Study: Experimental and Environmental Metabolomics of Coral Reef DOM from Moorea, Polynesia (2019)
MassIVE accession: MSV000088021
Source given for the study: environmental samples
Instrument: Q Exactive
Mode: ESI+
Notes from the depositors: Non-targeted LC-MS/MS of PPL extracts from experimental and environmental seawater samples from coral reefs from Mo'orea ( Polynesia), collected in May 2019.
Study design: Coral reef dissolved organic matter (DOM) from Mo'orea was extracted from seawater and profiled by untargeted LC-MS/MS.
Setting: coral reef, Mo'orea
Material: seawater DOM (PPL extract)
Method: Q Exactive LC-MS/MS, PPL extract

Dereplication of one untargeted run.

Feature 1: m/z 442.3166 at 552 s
(81.070 187) <C6H9+>; (83.086 137) <C6H11+>; (93.070 119) <C7H9+>; (95.086 299) <C7H11+>; (99.080 109) <C6H11O+>; (100.112 462) <C6H14N+>; (107.086 118) <C8H11+>; (109.101 274) <C8H13+>; (111.081 220) <C7H11O+>; (119.086 125) <C9H11+>; (125.096 123) <C8H13O+>; (128.107 103) <C7H14NO+>; (135.117 131) <C10H15+>; (138.091 132) <C8H12NO+>; (139.075 502) <C8H11O2+>; (141.091 266) <C8H13O2+>; (154.123 692) <C9H16NO+>; (156.102 999) <C8H14NO2+>; (172.133 662) <C9H18NO2+>; (174.113 849) <C8H16NO3+>; (238.181 146) <C14H24NO2+>; (251.201 749) <C16H27O2+>; (268.227 106) <C16H30NO2+>; (269.212 249) <C16H29O3+>; (310.201 163) <C17H28NO4+>; (328.212 96) <C17H30NO5+>; (424.306 288) <C24H42NO5+ (H2O lost)>; (442.314 179) <C24H44NO6+ precursor>
-> Composition C24H44NO6+; not identified further.

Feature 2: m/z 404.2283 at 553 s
(83.049 41) <C5H7O+>; (101.060 74) <C5H9O2+>; (111.044 193) <C6H7O2+>; (129.055 115) <C6H9O3+>; (169.086 59) <C9H13O3+>; (187.097 999) <C9H15O4+>; (241.143 77) <C13H21O4+>; (387.202 610) <C19H31O8+ (NH3 lost)>
-> C19H34NO8+; most likely C19H30O8 as [M+NH4]+. No structure assigned.

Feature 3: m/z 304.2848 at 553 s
(81.070 69) <C6H9+>; (88.076 213) <C4H10NO+>; (93.070 51) <C7H9+>; (95.086 90) <C7H11+>; (100.076 52) <C5H10NO+>; (107.086 66) <C8H11+>; (109.101 80) <C8H13+>; (118.086 200) <C5H12NO2+>; (121.065 41); (121.101 53) <C9H13+>; (122.081 179) <C4H12NO3+>; (123.117 46) <C9H15+>; (127.112 85) <C8H15O+>; (135.117 45) <C10H15+>; (149.060 63); (195.102 43); (241.108 43); (244.909 63); (256.264 999) <C16H34NO+ (CH4O2 lost)>; (259.207 90); (263.145 61); (286.186 62); (286.253 53); (286.275 55); (287.166 68)
-> Composition C17H38NO3+; not identified further.

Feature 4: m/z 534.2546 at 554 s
(83.049 50) <C5H7O+>; (111.044 112) <C6H7O2+>; (155.070 378) <C8H11O3+>; (173.081 999) <C8H13O4+>; (517.228 316) <C24H37O12+ (NH3 lost)>
-> C24H40NO12+; most likely C24H36O12 as [M+NH4]+. No structure assigned.
Chance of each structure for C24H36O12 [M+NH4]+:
  O=C1CCCCC(=O)OCCOC(=O)CCCCC(=O)OCCOC(=O)CCCCC(=O)OCCO1 (in silico) (0.22)
  not listed (0.78)

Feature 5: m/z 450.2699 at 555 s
(83.049 95) <C5H7O+>; (97.065 67) <C6H9O+>; (101.060 201) <C5H9O2+>; (111.044 680) <C6H7O2+>; (115.075 188) <C6H11O2+>; (129.055 456) <C6H9O3+>; (143.070 609) <C7H11O3+>; (147.065 180) <C6H11O4+>; (161.081 686) <C7H13O4+>; (183.102 211) <C10H15O3+>; (201.112 407) <C10H17O4+>; (215.128 999) <C11H19O4+>; (233.137 43); (361.186 120) <C17H29O8+ (C4H11NO lost)>
-> C21H40NO9+; most likely C21H36O9 as [M+NH4]+. No structure assigned.

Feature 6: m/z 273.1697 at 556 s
(81.070 57) <C6H9+>; (83.049 101) <C5H7O+>; (93.070 67) <C7H9+>; (95.086 47) <C7H11+>; (97.065 41) <C6H9O+>; (107.086 64) <C8H11+>; (109.101 139) <C8H13+>; (111.044 442) <C6H7O2+>; (111.080 110) <C7H11O+>; (115.039 56) <C5H7O3+>; (119.086 51) <C9H11+>; (121.101 103) <C9H13+>; (131.086 60) <C10H11+>; (135.117 189) <C10H15+>; (145.101 140) <C11H13+>; (147.117 71) <C11H15+>; (149.096 58) <C10H13O+>; (153.127 356) <C10H17O+>; (163.112 587) <C11H15O+>; (173.096 147) <C12H13O+>; (181.122 679) <C11H17O2+ (C3H8O3 lost)>; (191.107 778) <C12H15O2+ (C2H10O3 lost)>; (209.117 400) <C12H17O3+ (C2H8O2 lost)>; (227.128 999) <C12H19O4+ (C2H6O lost)>; (241.143 122) <C13H21O4+ (CH4O lost)>
-> C14H25O5+; most likely C14H24O5 as [M+H]+. No structure assigned.

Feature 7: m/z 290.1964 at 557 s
(109.101 76) <C8H13+>; (111.044 182) <C6H7O2+>; (135.117 73) <C10H15+>; (145.101 53) <C11H13+>; (147.117 40) <C11H15+>; (153.127 155) <C10H17O+>; (163.112 285) <C11H15O+>; (173.096 70) <C12H13O+>; (181.122 387) <C11H17O2+>; (191.107 526) <C12H15O2+ (C2H13NO3 lost)>; (209.117 327) <C12H17O3+ (C2H11NO2 lost)>; (227.128 999) <C12H19O4+ (C2H9NO lost)>; (241.144 472)
-> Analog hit: 4-Oxododecanedioic acid | O=C(O)CCCCCCCC(=O)CCC(=O)O | [M+NH4]+ | delta +28.0313 | +C2H4. 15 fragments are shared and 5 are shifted. That gives C14H24O5 ([M+NH4]+). The formula is firmer than the structure.

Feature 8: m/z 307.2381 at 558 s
(261.233 504) <C17H29N2+ (CH2O2 lost)>; (289.228 999) <C18H29N2O+ (H2O lost)>; (307.238 582) <C18H31N2O2+ precursor>
-> Composition C18H31N2O2+; not identified further.
